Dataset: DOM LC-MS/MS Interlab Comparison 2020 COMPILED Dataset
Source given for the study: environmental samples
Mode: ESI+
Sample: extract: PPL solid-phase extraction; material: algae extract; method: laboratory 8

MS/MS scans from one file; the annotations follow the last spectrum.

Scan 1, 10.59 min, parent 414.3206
mass=57.0692;height=2
mass=57.0706;height=15 <C4H9+>
mass=71.0498;height=3
mass=71.0862;height=31 <C5H11+>
mass=85.1018;height=12 <C6H13+>
mass=89.0602;height=42
mass=95.0860;height=4
mass=100.0762;height=5
mass=101.9406;height=3
mass=107.0857;height=4 <C8H11+>
mass=111.1167;height=3
mass=121.0650;height=45 <C8H9O+>
mass=130.0861;height=5
mass=133.0860;height=22
mass=133.1013;height=3
mass=135.1171;height=3
mass=136.0617;height=5
mass=147.0800;height=5 <C10H11O+>
mass=152.9738;height=3
mass=165.0909;height=32 <C10H13O2+>
mass=175.1481;height=4
mass=183.1018;height=6 <C10H15O3+>
mass=193.1587;height=3
mass=209.1169;height=11 <C12H17O3+>
mass=247.2053;height=3
mass=271.1539;height=100 <C14H23O5+>
mass=282.1422;height=3
mass=291.2318;height=4
mass=367.9964;height=3
mass=375.2863;height=3
mass=397.2946;height=23 <C23H41O5+ (NH3 lost)>
mass=414.3264;height=5 <C23H44NO5+ precursor>
Scan 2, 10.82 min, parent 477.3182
mass=57.0706;height=1
mass=81.0703;height=2 <C6H9+>
mass=95.0857;height=2
mass=150.9438;height=1
mass=159.0915;height=1
mass=160.9027;height=1
mass=178.1226;height=1
mass=195.0990;height=10 <C9H16NaO3+>
mass=199.1462;height=1
mass=207.0729;height=1
mass=215.8130;height=24
mass=220.1056;height=1
mass=223.1439;height=5
mass=225.1620;height=1
mass=305.2084;height=46 <C17H30NaO3+>
mass=324.2076;height=1
mass=471.5539;height=1
mass=477.3185;height=100 <C26H46NaO6+ precursor>
Scan 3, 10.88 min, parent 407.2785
mass=57.0706;height=9 <C4H9+>
mass=69.0706;height=18 <C5H9+>
mass=71.0862;height=15 <C5H11+>
mass=89.0603;height=3
mass=105.0703;height=2
mass=111.1171;height=9 <C8H15+>
mass=113.1327;height=1
mass=129.1275;height=6 <C8H17O+>
mass=133.0859;height=2
mass=149.0233;height=100 <C8H5O3+>
mass=167.0339;height=12 <C8H7O4+>
mass=190.0499;height=3
mass=220.9162;height=2
mass=407.2736;height=2
Scan 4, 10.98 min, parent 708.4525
mass=57.0706;height=4 <C4H9+>
mass=67.0549;height=1
mass=71.0862;height=4
mass=81.0704;height=2
mass=83.0860;height=2
mass=85.1016;height=3
mass=93.0703;height=3
mass=95.0859;height=4
mass=97.1015;height=2
mass=109.1015;height=3
mass=121.0649;height=3
mass=123.1170;height=1
mass=139.0753;height=13 <C8H11O2+>
mass=153.0910;height=3
mass=167.0702;height=17 <C9H11O3+>
mass=199.0964;height=3
mass=239.2363;height=2
mass=241.1070;height=3
mass=255.1588;height=2
mass=257.2472;height=1
mass=273.1329;height=10 <C13H21O6+>
mass=273.1692;height=1
mass=313.2733;height=100 <C19H37O3+>
mass=383.1404;height=1
mass=439.2021;height=4
mass=479.3366;height=2
mass=495.2651;height=9
mass=497.3478;height=6 <C28H49O7+>
mass=511.3622;height=24 <C29H51O7+>
mass=511.3976;height=1
mass=551.3295;height=4
mass=607.3904;height=5
mass=663.4534;height=5
Scan 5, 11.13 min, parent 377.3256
mass=54.9952;height=1
mass=57.0342;height=2
mass=57.0455;height=2
mass=57.0707;height=13 <C4H9+>
mass=65.0063;height=3
mass=69.0706;height=3
mass=71.0862;height=20 <C5H11+>
mass=74.0975;height=2
mass=81.0704;height=2
mass=85.1017;height=13 <C6H13+>
mass=89.0602;height=100
mass=95.0858;height=2
mass=107.0706;height=8 <C4H11O3+>
mass=109.0130;height=2
mass=121.0320;height=8
mass=130.0862;height=10
mass=131.1071;height=3
mass=133.0860;height=50
mass=136.1011;height=1
mass=139.0423;height=30
mass=151.0964;height=13 <C6H15O4+>
mass=168.2103;height=2
mass=177.1123;height=9
mass=190.9859;height=2
mass=195.1227;height=81 <C8H19O5+>
mass=251.0469;height=4
mass=257.2490;height=2
mass=301.7052;height=6
mass=359.2597;height=4
mass=362.1896;height=18
mass=377.3217;height=6
Scan 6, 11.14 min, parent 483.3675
mass=55.0550;height=9 <C4H7+>
mass=57.0706;height=17 <C4H9+>
mass=67.0549;height=9 <C5H7+>
mass=69.0341;height=3 <C4H5O+>
mass=69.0706;height=4 <C5H9+>
mass=71.0862;height=16 <C5H11+>
mass=79.0548;height=3 <C6H7+>
mass=81.0705;height=13 <C6H9+>
mass=83.0861;height=18 <C6H11+>
mass=85.0653;height=1
mass=85.1017;height=10 <C6H13+>
mass=89.0603;height=5
mass=90.0635;height=1
mass=93.0704;height=2 <C7H9+>
mass=95.0860;height=14 <C7H11+>
mass=97.1016;height=41 <C7H13+>
mass=107.0859;height=10 <C8H11+>
mass=109.1015;height=9 <C8H13+>
mass=111.0806;height=1
mass=111.1172;height=1
mass=123.1171;height=3 <C9H15+>
mass=125.0962;height=44 <C8H13O+>
mass=133.0860;height=2
mass=134.0892;height=1
mass=135.0805;height=4 <C9H11O+>
mass=137.1326;height=2 <C10H17+>
mass=143.1067;height=3 <C8H15O2+>
mass=153.0908;height=3 <C9H13O2+>
mass=171.1016;height=7 <C9H15O3+>
mass=189.1121;height=34 <C9H17O4+>
mass=202.9368;height=1
mass=227.1275;height=15 <C12H19O4+>
mass=239.2368;height=4 <C16H31O+>
mass=283.1753;height=3
mass=284.1781;height=2
mass=483.3679;height=100 <C28H51O6+ precursor>
Scan 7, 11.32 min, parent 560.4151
mass=55.0550;height=4 <C4H7+>
mass=67.0549;height=11 <C5H7+>
mass=69.0706;height=5 <C5H9+>
mass=71.0862;height=5 <C5H11+>
mass=81.0705;height=16 <C6H9+>
mass=83.0861;height=8 <C6H11+>
mass=93.0704;height=8 <C7H9+>
mass=95.0860;height=14 <C7H11+>
mass=97.1016;height=23 <C7H13+>
mass=107.0858;height=10 <C8H11+>
mass=109.1017;height=12 <C8H13+>
mass=113.0963;height=4 <C7H13O+>
mass=119.0859;height=5 <C9H11+>
mass=121.1014;height=5 <C9H13+>
mass=123.1170;height=6 <C9H15+>
mass=125.0963;height=41 <C8H13O+>
mass=133.1015;height=6 <C10H13+>
mass=135.0805;height=8 <C9H11O+>
mass=147.1169;height=6 <C11H15+>
mass=153.0909;height=6 <C9H13O2+>
mass=161.1322;height=4 <C12H17+>
mass=185.1170;height=4
mass=189.1124;height=13 <C9H17O4+>
mass=203.1276;height=27 <C10H19O4+>
mass=217.1953;height=10 <C16H25+>
mass=220.9266;height=8
mass=220.9437;height=13
mass=220.9558;height=8
mass=220.9666;height=7
mass=220.9765;height=6
mass=227.1278;height=17 <C12H19O4+>
mass=235.2059;height=14 <C16H27O+>
mass=259.1540;height=70 <C13H23O5+>
mass=283.2640;height=6 <C18H35O2+>
mass=309.2423;height=69 <C19H33O3+>
mass=493.3525;height=100 <C29H49O6+ (CH9NO2 lost)>
Scan 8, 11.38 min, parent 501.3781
mass=55.0550;height=4 <C4H7+>
mass=57.0342;height=4
mass=57.0707;height=14 <C4H9+>
mass=67.0549;height=3
mass=69.0705;height=6 <C5H9+>
mass=71.0862;height=15 <C5H11+>
mass=81.0704;height=7 <C6H9+>
mass=83.0861;height=27 <C6H11+>
mass=85.1017;height=10 <C6H13+>
mass=89.0602;height=1
mass=93.0704;height=2
mass=95.0860;height=13 <C7H11+>
mass=97.1016;height=3
mass=100.8500;height=1
mass=109.1014;height=6 <C8H13+>
mass=111.0807;height=18 <C7H11O+>
mass=121.0648;height=2
mass=123.1167;height=2
mass=127.8886;height=1
mass=139.0755;height=8 <C8H11O2+>
mass=143.1068;height=4
mass=157.0859;height=11 <C8H13O3+>
mass=165.1634;height=2
mass=175.0966;height=8 <C8H15O4+>
mass=189.1121;height=18 <C9H17O4+>
mass=213.1121;height=6 <C11H17O4+>
mass=239.2371;height=2
mass=245.1382;height=31 <C12H21O5+>
mass=257.2475;height=2
mass=313.2735;height=100 <C19H37O3+>
mass=337.8699;height=1
mass=435.9284;height=1
mass=469.3574;height=2
mass=475.8539;height=2
mass=483.3680;height=38 <C28H51O6+ (H2O lost)>
mass=501.3765;height=46 <C28H53O7+ precursor>
Scan 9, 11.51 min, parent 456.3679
mass=55.0550;height=5 <C4H7+>
mass=57.0706;height=8 <C4H9+>
mass=67.0549;height=10 <C5H7+>
mass=69.0705;height=12 <C5H9+>
mass=71.0863;height=5 <C5H11+>
mass=74.0971;height=5
mass=81.0705;height=19 <C6H9+>
mass=83.0861;height=11 <C6H11+>
mass=93.0703;height=5 <C7H9+>
mass=95.0860;height=20 <C7H11+>
mass=97.1017;height=10 <C7H13+>
mass=107.0859;height=8 <C8H11+>
mass=109.1015;height=85 <C8H13+>
mass=119.0858;height=7 <C9H11+>
mass=121.1013;height=10 <C9H13+>
mass=127.1119;height=67 <C8H15O+>
mass=133.1014;height=10 <C10H13+>
mass=135.1169;height=19 <C10H15+>
mass=137.1325;height=6 <C10H17+>
mass=141.1277;height=6 <C9H17O+>
mass=147.1168;height=11 <C11H15+>
mass=151.1481;height=5 <C11H19+>
mass=155.1067;height=25 <C9H15O2+>
mass=161.1327;height=11 <C12H17+>
mass=173.1173;height=100 <C9H17O3+>
mass=183.1379;height=10 <C11H19O2+>
mass=217.1951;height=43 <C16H25+>
mass=220.9130;height=15
mass=220.9299;height=14
mass=220.9421;height=10
mass=220.9518;height=8
mass=220.9615;height=5
mass=235.2057;height=39 <C16H27O+>
mass=267.2321;height=10 <C17H31O2+>
mass=279.2314;height=11 <C18H31O2+>
mass=407.3166;height=8 <C25H43O4+ (CH7NO lost)>
Scan 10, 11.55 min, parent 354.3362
mass=55.0550;height=15 <C4H7+>
mass=57.0706;height=29 <C4H9+>
mass=67.0549;height=17 <C5H7+>
mass=69.0706;height=77 <C5H9+>
mass=70.0658;height=10 <C4H8N+>
mass=71.0861;height=29 <C5H11+>
mass=81.0705;height=64 <C6H9+>
mass=83.0862;height=98 <C6H11+>
mass=85.1018;height=15 <C6H13+>
mass=95.0860;height=62 <C7H11+>
mass=97.1016;height=100 <C7H13+>
mass=103.0758;height=15 <C5H11O2+>
mass=107.0858;height=16 <C8H11+>
mass=109.1015;height=38 <C8H13+>
mass=111.0808;height=12 <C7H11O+>
mass=111.1171;height=48 <C8H15+>
mass=119.0857;height=10 <C9H11+>
mass=121.1011;height=21 <C9H13+>
mass=123.1169;height=26 <C9H15+>
mass=125.1327;height=20 <C9H17+>
mass=130.0864;height=13 <C6H12NO2+>
mass=133.1009;height=11 <C10H13+>
mass=135.1170;height=14 <C10H15+>
mass=137.1322;height=14 <C10H17+>
mass=147.1167;height=18 <C11H15+>
mass=149.1326;height=12 <C11H17+>
mass=175.1481;height=16 <C13H19+>
mass=189.1632;height=10 <C14H21+>
mass=207.1742;height=11
mass=240.1148;height=12
mass=301.2885;height=32
mass=313.3294;height=26
mass=319.2995;height=73 <C22H39O+ (H2O + NH3 lost)>
mass=336.3261;height=78 <C22H42NO+ (H2O lost)>
mass=337.3100;height=16 <C22H41O2+ (NH3 lost)>
mass=354.3367;height=80 <C22H44NO2+ precursor>
Scan 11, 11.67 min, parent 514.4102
mass=55.0552;height=3
mass=57.0707;height=5 <C4H9+>
mass=69.0706;height=4 <C5H9+>
mass=71.0861;height=4 <C5H11+>
mass=74.0970;height=4
mass=79.0546;height=3
mass=81.0704;height=7 <C6H9+>
mass=83.0862;height=5 <C6H11+>
mass=93.0703;height=6 <C7H9+>
mass=95.0859;height=6 <C7H11+>
mass=97.1016;height=5 <C7H13+>
mass=100.1125;height=3
mass=107.0859;height=5 <C8H11+>
mass=109.1014;height=3
mass=119.9803;height=3
mass=121.1014;height=13 <C9H13+>
mass=138.1276;height=6 <C9H16N+>
mass=139.1116;height=9 <C9H15O+>
mass=149.0964;height=3
mass=156.1382;height=9 <C9H18NO+>
mass=167.1064;height=3
mass=184.1333;height=100 <C10H18NO2+>
mass=202.1436;height=3
mass=203.1279;height=4
mass=213.0545;height=3
mass=216.9853;height=10
mass=216.9981;height=34
mass=243.1581;height=3
mass=258.1700;height=13 <C13H24NO4+>
mass=301.7054;height=3
mass=311.2585;height=8 <C19H35O3+>
mass=313.2737;height=18 <C19H37O3+>
mass=463.7370;height=3
mass=479.3733;height=3
mass=496.4010;height=45 <C29H54NO5+ (H2O lost)>
mass=496.4394;height=6
Scan 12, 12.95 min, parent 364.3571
mass=57.0704;height=2 <C4H9+>
mass=69.0705;height=4 <C5H9+>
mass=83.0860;height=11 <C6H11+>
mass=95.0858;height=2 <C7H11+>
mass=97.1015;height=7 <C7H13+>
mass=100.1125;height=10 <C6H14N+>
mass=114.0915;height=2 <C6H12NO+>
mass=125.1328;height=2 <C9H17+>
mass=149.1324;height=2 <C11H17+>
mass=314.0332;height=2
mass=364.3570;height=100 <C24H46NO+ precursor>
Scan 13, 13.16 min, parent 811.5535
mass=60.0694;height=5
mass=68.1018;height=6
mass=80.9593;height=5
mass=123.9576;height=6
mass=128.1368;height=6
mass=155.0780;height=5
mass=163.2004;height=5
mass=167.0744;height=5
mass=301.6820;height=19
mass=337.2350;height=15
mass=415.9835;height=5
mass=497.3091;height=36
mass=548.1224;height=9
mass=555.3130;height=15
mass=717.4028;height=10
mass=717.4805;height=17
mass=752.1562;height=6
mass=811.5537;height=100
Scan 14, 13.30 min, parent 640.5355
mass=57.0706;height=24 <C4H9+>
mass=71.0862;height=24 <C5H11+>
mass=73.0655;height=5 <C4H9O+>
mass=83.0862;height=10 <C6H11+>
mass=85.1018;height=19 <C6H13+>
mass=89.0602;height=100
mass=93.0084;height=4
mass=97.1016;height=9 <C7H13+>
mass=104.8716;height=4
mass=111.1171;height=5 <C8H15+>
mass=117.0913;height=5 <C6H13O2+>
mass=130.0863;height=9
mass=131.1703;height=5
mass=133.0860;height=70
mass=177.1123;height=19
mass=310.9476;height=5
mass=313.2737;height=11 <C19H37O3+>
mass=320.1891;height=5
mass=341.3429;height=10 <C22H45O2+>
mass=371.2274;height=6 <C16H35O9+>
mass=385.3691;height=6
mass=409.2897;height=5
mass=512.2325;height=5
mass=529.3153;height=5
mass=547.2858;height=5
mass=547.3319;height=7
mass=583.3469;height=6
mass=584.8555;height=6
mass=598.3118;height=6
mass=623.5126;height=9
mass=640.5359;height=6 <C34H74NO9+ precursor>
Scan 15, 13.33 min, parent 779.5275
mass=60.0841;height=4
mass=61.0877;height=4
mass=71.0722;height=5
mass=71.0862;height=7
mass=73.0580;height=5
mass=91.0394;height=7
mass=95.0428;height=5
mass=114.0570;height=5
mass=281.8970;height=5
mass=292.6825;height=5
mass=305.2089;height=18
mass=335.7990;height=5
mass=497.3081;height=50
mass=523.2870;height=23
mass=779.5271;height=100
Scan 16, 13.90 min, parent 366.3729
mass=62.9080;height=2
mass=65.0691;height=2
mass=89.8898;height=2
mass=129.1429;height=2
mass=284.2946;height=60 <C18H38NO+ (C6H10 lost)>
mass=366.3728;height=100 <C24H48NO+ precursor>
Scan 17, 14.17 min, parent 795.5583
mass=57.0706;height=2
mass=61.0291;height=2 <C2H5O2+>
mass=67.0550;height=2
mass=69.0341;height=1
mass=71.0861;height=2 <C5H11+>
mass=73.0290;height=2 <C3H5O2+>
mass=79.1042;height=1
mass=81.0339;height=1
mass=81.0704;height=3 <C6H9+>
mass=83.0861;height=2
mass=85.0289;height=3 <C4H5O2+>
mass=85.1017;height=2
mass=91.0395;height=5 <C3H7O3+>
mass=95.0859;height=4 <C7H11+>
mass=97.0288;height=4 <C5H5O2+>
mass=97.1017;height=1
mass=101.0237;height=1
mass=109.0286;height=1
mass=109.1014;height=2 <C8H13+>
mass=127.0392;height=2
mass=149.9182;height=1
mass=185.0421;height=1
mass=239.2368;height=2
mass=243.0835;height=5 <C9H16NaO6+>
mass=268.9404;height=1
mass=298.2727;height=1
mass=301.6818;height=2
mass=313.2735;height=6 <C19H37O3+>
mass=321.2400;height=2
mass=325.9785;height=1
mass=497.3085;height=53 <C25H46NaO8+>
mass=539.3192;height=22 <C27H48NaO9+>
mass=566.9451;height=1
mass=631.9800;height=1
mass=781.4344;height=1
mass=795.5587;height=100 <C43H80NaO11+ precursor>

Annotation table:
1 (414.3206): Composition C23H44NO5+; not identified further. Estimated probability 1.00.
2 (477.3182): Likely formula C26H46O6 ([M+Na]+, ion C26H46NaO6+).
3 (407.2785): Likely formula C24H38O5 ([M+H]+, ion C24H39O5+).
4 (708.4525): Likely formula C35H62O13 ([M+NH4]+, ion C35H66NO13+). Estimated probability 0.97.
5 (377.3256): Likely formula C21H44O5 ([M+H]+, ion C21H45O5+). Likely class: Organooxygen compounds. Estimated probability 0.99.
Possible structures for C21H44O5 [M+H]+ (probability): 2-[2-[2-(2-tridecoxyethoxy)ethoxy]ethoxy]ethanol, CCCCCCCCCCCCCOCCOCCOCCOCCO 36% | not listed 64%
6 (483.3675): Composition C28H51O6+; not identified further. This ion alone may not settle the call.
7 (560.4151): Likely formula C30H54O8 ([M+NH4]+, ion C30H58NO8+). Estimated probability 0.99.
8 (501.3781): Likely formula C28H52O7 ([M+H]+, ion C28H53O7+). Likely class: Glycerolipids. Estimated probability 0.99.
9 (456.3679): Likely formula C26H46O5 ([M+NH4]+, ion C26H50NO5+).
10 (354.3362): Composition C22H44NO2+; not identified further. Estimated probability 1.00.
11 (514.4102): Composition C29H56NO6+; not identified further. Likely class: Glycerolipids.
12 (364.3571): Composition C24H46NO+; not identified further. Estimated probability 0.98.
13 (811.5535): Unknown.
14 (640.5355): Likely formula C34H70O9 ([M+NH4]+, ion C34H74NO9+).
Possible structures for C34H70O9 [M+NH4]+ (probability): CCCCCCCCCCCCCCCCCCOCCOCCOCCOCCOCCOCCOCCOCCO 30% | not listed 70%
15 (779.5275): Unknown.
16 (366.3729): Composition C24H48NO+; not identified further. Estimated probability 0.97.
Possible structures for C24H47NO [M+H]+ (probability): N-cyclohexyloctadecanamide, CCCCCCCCCCCCCCCCCC(=O)NC1CCCCC1 14% | not listed 86%
17 (795.5583): Likely formula C43H80O11 ([M+Na]+, ion C43H80NaO11+). Estimated probability 0.93.
